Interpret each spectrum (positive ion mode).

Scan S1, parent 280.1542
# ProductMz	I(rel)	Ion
72.0818	14.82	C4H10N+
136.0761	18.36	C8H10NO+ (loss of C7H12O3)
149.0239	13.87	C8H5O3+ (loss of C7H17NO)
235.1091	4.33
245.1293	7.35
261.1235	4.99
262.1463	4.45
263.1039	7.79
263.1404	13.60
280.1557	100.00	precursor
Result: Composition C15H22NO4+; not identified further. Estimated probability 1.00. Retention 154 s.

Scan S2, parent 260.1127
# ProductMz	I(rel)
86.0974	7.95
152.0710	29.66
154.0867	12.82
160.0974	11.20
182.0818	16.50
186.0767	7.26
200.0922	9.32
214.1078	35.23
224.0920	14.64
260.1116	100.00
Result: No confident match or formula. Retention 144 s.

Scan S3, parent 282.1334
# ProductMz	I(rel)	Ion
72.0818	19.01	C4H10N+
111.0448	13.82	C6H7O2+ (loss of C8H13NO3)
136.0766	28.00	C8H10NO+ (loss of C6H10O4)
178.0865	12.61	C10H12NO2+ (loss of C4H8O3)
236.1281	18.53
245.1295	14.61
263.1395	19.24
264.1210	13.45
265.1207	16.46
282.1366	100.00	precursor
Result: Ion C14H20NO5+, likely [M+H]+ of C14H19NO5; structure open. Estimated probability 0.93. Retention 151 s.

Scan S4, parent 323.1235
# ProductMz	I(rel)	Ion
74.0610	6.77	C3H8NO+
83.0500	6.24	C5H7O+
85.0294	12.08	C4H5O2+
86.0974	6.23	C5H12N+
111.0446	6.20	C6H7O2+
261.1246	7.98	C14H17N2O3+ (loss of CH2O3)
277.1198	7.65	C14H17N2O4+ (loss of CH2O2)
305.1148	23.67	C15H17N2O5+ (loss of H2O)
305.1512	12.65
323.1262	100.00	precursor
Result: Composition C15H19N2O6+; not identified further. Estimated probability 0.95. Retention 144 s.

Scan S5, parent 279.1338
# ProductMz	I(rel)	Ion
57.0710	6.18	C4H9+
70.0661	6.50	C4H8N+
116.0713	22.13	C5H10NO2+ (loss of C9H9NO2)
136.0762	21.09	C8H10NO+ (loss of C6H9NO3)
149.0239	24.62	C8H5O3+ (loss of C6H14N2O)
163.0872	5.10	C9H11N2O+ (loss of C5H8O3)
261.1242	18.33	C14H17N2O3+ (loss of H2O)
262.1060	7.20
262.1450	8.01
279.1359	100.00	precursor
Result: Composition C14H19N2O4+; not identified further. Estimated probability 0.99. Retention 158 s.

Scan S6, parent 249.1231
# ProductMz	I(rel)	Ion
72.0819	9.46	C4H10N+ (loss of C9H7NO3)
84.0454	5.98	C4H6NO+ (loss of C9H11NO2)
124.0763	11.12	C7H10NO+ (loss of C6H7NO2)
126.0555	9.58	C6H8NO2+ (loss of C7H9NO)
182.0818	5.69	C9H12NO3+ (loss of C4H5N)
200.0922	5.84
231.1139	10.43	C13H15N2O2+ (loss of H2O)
232.0968	5.67
232.1338	8.17
249.1249	100.00	precursor
Result: Best ion formula, uncertain: C13H17N2O3+. Estimated probability 0.75. Retention 145 s.

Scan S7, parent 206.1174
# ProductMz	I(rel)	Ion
74.0610	4.54	C3H8NO+ (loss of C9H8O)
81.0345	2.37	C5H5O+ (loss of C7H11NO)
85.0294	2.80	C4H5O2+ (loss of C8H11N)
85.0658	5.68	C5H9O+ (loss of C7H7NO)
88.0763	2.38	C4H10NO+ (loss of C8H6O)
113.0604	15.06	C6H9O2+ (loss of C6H7N)
120.0814	3.49	C8H10N+ (loss of C4H6O2)
149.0239	2.91
189.1037	2.95
206.1181	100.00	precursor
Result: Composition C12H16NO2+; not identified further. Estimated probability 0.99. Retention 144 s.

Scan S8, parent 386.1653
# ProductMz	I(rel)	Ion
83.0501	11.96	C5H7O+
85.0293	23.38	C4H5O2+
99.0449	11.22	C5H7O2+
111.0448	15.16	C6H7O2+
113.0241	13.35	C5H5O3+
127.0397	11.77	C6H7O3+
131.0343	15.31	C5H7O4+
155.0343	100.00	C7H7O4+
173.0451	42.77	C7H9O5+
191.0556	12.89	C7H11O6+ (loss of C7H17NO5)
Result: Ion C14H28NO11+, likely [M+NH4]+ of C14H24O11; structure open. Class: Organooxygen compounds. Estimated probability 0.98. Retention 143 s.

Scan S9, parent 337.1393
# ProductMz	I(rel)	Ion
74.0611	11.44	C3H8NO+
87.0450	16.54	C4H7O2+
130.0868	19.26	C6H12NO2+
146.0818	22.09	C6H12NO3+ (loss of C10H9NO3)
155.0346	10.77	C7H7O4+ (loss of C9H14N2O2)
160.0974	18.03	C7H14NO3+ (loss of C9H7NO3)
162.1130	28.59	C7H16NO3+ (loss of C9H5NO3)
306.1555	24.96
319.1301	22.91	C16H19N2O5+ (loss of H2O)
337.1409	100.00	precursor
Result: Composition C16H21N2O6+; not identified further. Estimated probability 0.98. Retention 150 s.

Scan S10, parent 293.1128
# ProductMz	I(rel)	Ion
85.0293	15.90	C4H5O2+
87.0448	7.52	C4H7O2+
111.0449	8.19	C6H7O2+ (loss of C8H10N2O3)
120.0813	6.50	C8H10N+ (loss of C6H7NO5)
127.0397	8.43	C6H7O3+ (loss of C8H10N2O2)
231.1137	16.83	C13H15N2O2+ (loss of CH2O3)
249.1238	44.12	C13H17N2O3+ (loss of CO2)
275.1035	18.71	C14H15N2O4+ (loss of H2O)
275.1395	11.74
293.1143	100.00	precursor
Result: Composition C14H17N2O5+; not identified further. Estimated probability 0.99. Retention 143 s.

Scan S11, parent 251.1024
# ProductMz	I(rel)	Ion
88.0402	5.08	C3H6NO2+ (loss of C9H9NO2)
101.0605	6.51	C5H9O2+ (loss of C7H6N2O2)
123.0810	6.62
146.0605	14.12	C9H8NO+ (loss of C3H7NO3)
161.1078	14.18	C10H13N2+ (loss of C2H2O4)
189.1028	9.82	C11H13N2O+ (loss of CH2O3)
233.0930	18.03	C12H13N2O3+ (loss of H2O)
233.1293	6.76
234.1134	14.06
251.1035	100.00	precursor
Result: Composition C12H15N2O4+; not identified further. Estimated probability 0.94. Retention 156 s.

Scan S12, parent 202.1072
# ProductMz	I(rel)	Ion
75.0451	98.58	C3H7O2+ (loss of C6H9NO2)
84.0454	100.00	C4H6NO+ (loss of C5H10O3)
85.0294	22.73	C4H5O2+ (loss of C5H11NO2)
86.0974	27.05	C5H12N+ (loss of C4H4O4)
99.0449	23.56	C5H7O2+ (loss of C4H9NO2)
111.0448	20.84	C6H7O2+ (loss of C3H9NO2)
126.0555	29.71	C6H8NO2+ (loss of C3H8O2)
128.0712	23.99	C6H10NO2+ (loss of C3H6O2)
142.0867	37.13	C7H12NO2+ (loss of C2H4O2)
202.1078	40.67	precursor
Result: Composition C9H16NO4+; not identified further. Estimated probability 1.00. Retention 157 s.

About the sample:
Listed for the study as a whole: Synechococcus, environmental samples
MS platform: Q Exactive
Material: marine DOM
Method: Pos mode, MS2
Title: Dissolved organic matter and algal extract Interlab Study 2021
